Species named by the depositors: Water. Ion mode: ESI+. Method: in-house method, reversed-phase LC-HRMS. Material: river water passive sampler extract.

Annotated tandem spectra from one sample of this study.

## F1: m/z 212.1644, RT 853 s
57.0707,0.03 C4H9+ (loss of C8H13NO2)
61.0912,0.02
67.0548,0.04 C5H7+ (loss of C7H15NO2)
70.0659,0.03
72.0451,0.15
74.0606,0.04
81.0703,0.04 C6H9+ (loss of C6H13NO2)
83.0498,0.04 C5H7O+ (loss of C7H15NO)
84.9603,0.10
85.0653,0.03 C5H9O+ (loss of C7H13NO)
88.0761,0.22
88.9530,0.18
93.0700,0.03 C7H9+ (loss of C5H13NO2)
95.0494,0.05 C6H7O+ (loss of C6H15NO)
95.0864,0.02 C7H11+ (loss of C5H11NO2)
97.0656,0.03 C6H9O+ (loss of C6H13NO)
107.0859,0.04 C8H11+ (loss of C4H11NO2)
109.1016,0.03 C8H13+ (loss of C4H9NO2)
111.0442,0.10 C6H7O2+ (loss of C6H15N)
126.0915,0.04
128.9512,0.03
141.0004,0.05
145.9940,0.02
147.9906,0.04
149.1325,0.02 C11H17+ (loss of CH5NO2)
153.1280,0.03 C10H17O+ (loss of C2H5NO)
167.1434,0.05 C11H19O+ (loss of CH3NO)
184.1691,0.04 C11H22NO+ (loss of CO)
194.1543,0.12 C12H20NO+ (loss of H2O)
212.1646,1.00 C12H22NO2+ (precursor)
Identity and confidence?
Ion formula C12H22NO2+; adduct and structure open.

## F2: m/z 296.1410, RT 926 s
73.0655,0.08 C4H9O+
91.0547,0.05 C7H7+
100.1124,0.16
131.0855,1.00 C10H11+ (loss of C6H12ClNO2)
132.0889,0.09
220.1700,0.02 C14H22NO+ (loss of C2HClO)
250.0990,0.15 C14H17ClNO+ (loss of C2H6O)
What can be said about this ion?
[M+H]+ of C16H22ClNO2. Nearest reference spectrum Pethoxamid, c1ccc(C(=C(C)C)N(CCOCC)C(=O)CCl)cc1; the fit is partial, so an isomer is as likely. (Benzenoids > Benzene and substituted derivatives)

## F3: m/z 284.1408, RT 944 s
73.0656,0.05 C4H9O+ from *C(C)COC
89.0601,0.05
176.1432,0.11 C12H18N+ (loss of C3H5ClO2)
252.1146,1.00 C14H19ClNO+ (loss of CH4O)
253.1180,0.16
Annotation?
Metolachlor, CCc1cccc(C)c1N(C(=O)CCl)C(C)COC; C15H22ClNO2, [M+H]+. No standard was run. Class: Benzene and substituted derivatives.
Possible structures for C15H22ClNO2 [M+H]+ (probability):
  Metolachlor, CCc1cccc(C)c1N(C(=O)CCl)C(C)COC (97%)
  other (3%)

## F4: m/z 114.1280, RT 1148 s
55.0552,0.08 C4H7+ (loss of C3H9N)
58.0659,0.01 C3H8N+ (loss of C4H8)
69.0706,0.08 C5H9+ (loss of C2H7N)
70.0659,0.02 C4H8N+ (loss of C3H8)
71.0299,0.01
71.0863,0.02 C5H11+ (loss of C2H5N)
74.0972,0.01 C4H12N+ (loss of C3H4)
79.0549,0.01
97.1017,0.03 C7H13+ (loss of NH3)
114.1280,1.00 C7H16N+ (precursor)
What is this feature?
Ion C7H16N+, likely [M+H]+ of C7H15N; structure open.
Possible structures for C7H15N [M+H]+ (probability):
  Azocane, C1CCCNCCC1 (10%)
  2,6-Dimethylpiperidine, CC1CCCC(C)N1 (4%)
  hept-6-en-1-amine, C=CCCCCCN (3%)
  N-ethenyl-3-methylbutan-1-amine, C=CNCCC(C)C (3%)
  other (80%)

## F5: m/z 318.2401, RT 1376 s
57.8937,0.02
74.0594,0.03
81.0705,0.06 C6H9+
90.9769,0.03
93.0704,0.22 C7H9+
94.0739,0.04
95.0862,0.03
98.0425,0.02
107.0859,0.02
109.1016,0.03
123.0446,0.03
135.1170,0.03 C10H15+ (loss of C8H18NNaO2)
136.1209,0.04
137.0965,0.09 C9H13O+ (loss of C9H20NNaO)
142.1591,0.13 C9H20N+ (loss of C9H13NaO2)
164.9207,0.04
181.1220,0.05 C11H17O2+ (loss of C7H16NNa)
182.1281,0.03
193.1222,0.75 C12H17O2+ (loss of C6H16NNa)
194.1259,0.17
195.1020,0.06
198.0148,0.03
237.1477,0.03
318.2406,1.00 C18H33NNaO2+ (precursor)
Which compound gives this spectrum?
Ion formula C18H33NNaO2+; adduct and structure open. This ion alone may not settle the call.

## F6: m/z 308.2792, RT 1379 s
57.0707,0.21 C4H9+
59.0500,0.02
71.0863,0.24 C5H11+
85.1017,0.22 C6H13+
89.0602,1.00
95.0861,0.02
100.1125,0.03
107.0704,0.09 C4H11O3+
114.1279,0.02
133.0858,0.14
151.0965,0.41 C6H15O4+ (loss of C10H23N)
193.1216,0.02
Annotation?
Ion C16H38NO4+, likely [M+NH4]+ of C16H34O4; structure open. Class: Organooxygen compounds.
Possible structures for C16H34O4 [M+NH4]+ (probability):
  2-[2-(2-decoxyethoxy)ethoxy]ethanol, CCCCCCCCCCOCCOCCOCCO (49%)
  2-[2-[2-(8-methylnonoxy)ethoxy]ethoxy]ethanol, CC(C)CCCCCCCOCCOCCOCCO (14%)
  2-[2-[2-(3-methylnonoxy)ethoxy]ethoxy]ethanol, CCCCCCC(C)CCOCCOCCOCCO (6%)
  2-[2-[2-(7-methylnonoxy)ethoxy]ethoxy]ethanol, CCC(C)CCCCCCOCCOCCOCCO (4%)
  other (27%)

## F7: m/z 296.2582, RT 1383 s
55.0550,0.02
57.0708,1.00 C4H9+
58.0741,0.02
67.0550,0.22 C5H7+
69.0706,0.06 C5H9+
79.0549,0.02
81.0705,0.23 C6H9+
83.0862,0.06 C6H11+
93.0703,0.07 C7H9+
95.0860,0.24 C7H11+
100.1124,0.25 C6H14N+ (loss of C12H20O2)
107.0861,0.08 C8H11+ (loss of C10H23NO2)
109.1015,0.33 C8H13+ (loss of C10H21NO2)
119.0857,0.11 C9H11+ (loss of C9H23NO2)
121.1013,0.07 C9H13+ (loss of C9H21NO2)
123.1169,0.12 C9H15+ (loss of C9H19NO2)
127.1118,0.91 C8H15O+ (loss of C10H19NO)
128.1154,0.06
133.1011,0.02
135.1167,0.23 C10H15+ (loss of C8H19NO2)
137.0957,0.09 C9H13O+ (loss of C9H21NO)
149.1327,0.05 C11H17+ (loss of C7H17NO2)
153.1276,0.11 C10H17O+ (loss of C8H17NO)
155.1434,0.04 C10H19O+ (loss of C8H15NO)
169.1222,0.28 C10H17O2+ (loss of C8H17N)
170.1545,0.02
261.2211,0.04 C18H29O+ (loss of H2O + NH3)
279.2318,0.18 C18H31O2+ (loss of NH3)
What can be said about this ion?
Ion formula C18H34NO2+; adduct and structure open.

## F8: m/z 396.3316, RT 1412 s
57.0707,0.20 C4H9+
71.0863,0.21 C5H11+
85.1018,0.18 C6H13+
89.0602,1.00 C4H9O2+
90.0634,0.03
100.1125,0.77
101.1156,0.03
133.0860,0.47 C6H13O3+
151.0965,0.02
177.1124,0.03
239.1490,0.03
What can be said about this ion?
Ion formula C20H46NO6+; adduct and structure open. Class: Organooxygen compounds.

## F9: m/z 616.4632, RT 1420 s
57.0708,0.16 C4H9+
71.0862,0.18 C5H11+
73.0655,0.03
85.1017,0.17 C6H13+
87.0446,0.09 C4H7O2+
89.0602,1.00 C4H9O2+
90.0635,0.03
99.1173,0.03
107.0706,0.04
133.0859,0.39 C6H13O3+
141.1634,0.03
177.1121,0.06 C8H17O4+
Annotation?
Ion C30H66NO11+, likely [M+NH4]+ of C30H62O11; structure open. Class: Organooxygen compounds.
Possible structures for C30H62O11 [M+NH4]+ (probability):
  CCCCCCCCCCOCCOCCOCCOCCOCCOCCOCCOCCOCCOCCO (46%)
  other (54%)

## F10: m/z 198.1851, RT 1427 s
57.0707,0.01 C4H9+ (loss of C8H15NO)
69.0704,0.01 C5H9+ (loss of C7H15NO)
83.0861,0.01 C6H11+ (loss of C6H13NO)
125.0021,0.01
145.0494,0.01
155.8155,0.01
198.1854,1.00 C12H24NO+ (precursor)
Annotation?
Ion formula C12H24NO+; adduct and structure open.

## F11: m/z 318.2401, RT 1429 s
69.0708,0.05 C5H9+
76.0267,0.02
81.0703,0.03 C6H9+
88.0760,0.04 C4H10NO+
90.9771,0.03
93.0704,0.26 C7H9+
94.0736,0.03
95.0860,0.02 C7H11+
106.0861,0.05 C4H12NO2+
109.1014,0.03 C8H13+
119.0861,0.03 C9H11+ (loss of C9H22NNaO2)
122.0326,0.03
123.1172,0.03 C9H15+ (loss of C9H18NNaO2)
130.1140,0.03
135.1167,0.03 C10H15+ (loss of C8H18NNaO2)
137.0959,0.05 C9H13O+ (loss of C9H20NNaO)
142.1593,0.09 C9H20N+ (loss of C9H13NaO2)
151.0754,0.03 C9H11O2+ (loss of C9H22NNa)
161.1329,0.03 C12H17+ (loss of C6H16NNaO2)
193.1223,0.53 C12H17O2+ (loss of C6H16NNa)
194.1260,0.16
195.1009,0.05
195.1277,0.05
209.1173,0.03
241.0275,0.02
250.0480,0.02
259.1725,0.03
262.7074,0.03
271.2033,0.03 C17H28NaO+ (loss of CH5NO)
318.2403,1.00 C18H33NNaO2+ (precursor)
What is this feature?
Ion formula C18H33NNaO2+; adduct and structure open. This ion alone may not settle the call.

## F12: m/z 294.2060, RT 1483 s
57.0708,0.54 C4H9+
71.0862,0.04
81.0705,0.04 C6H9+
85.0655,0.02
90.9771,0.14
93.0703,0.03
95.0856,0.03
96.9223,0.08
97.1018,0.02
100.1124,0.53
107.0857,0.03
121.1012,0.04
133.1013,0.03
149.0238,0.02
161.0960,0.42 C11H13O+ (loss of C6H15NO2)
162.0998,0.03
164.9208,0.02
165.0546,0.15 C9H9O3+ (loss of C8H19N)
175.1122,0.13 C12H15O+ (loss of C5H13NO2)
179.1071,0.08 C11H15O2+ (loss of C6H13NO)
179.1427,0.02
203.1068,0.47
204.1099,0.04
221.1170,1.00 C13H17O3+ (loss of C4H11N)
222.1206,0.13
251.2980,0.02
Best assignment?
Ion formula C17H28NO3+; adduct and structure open. Class: Benzene and substituted derivatives.
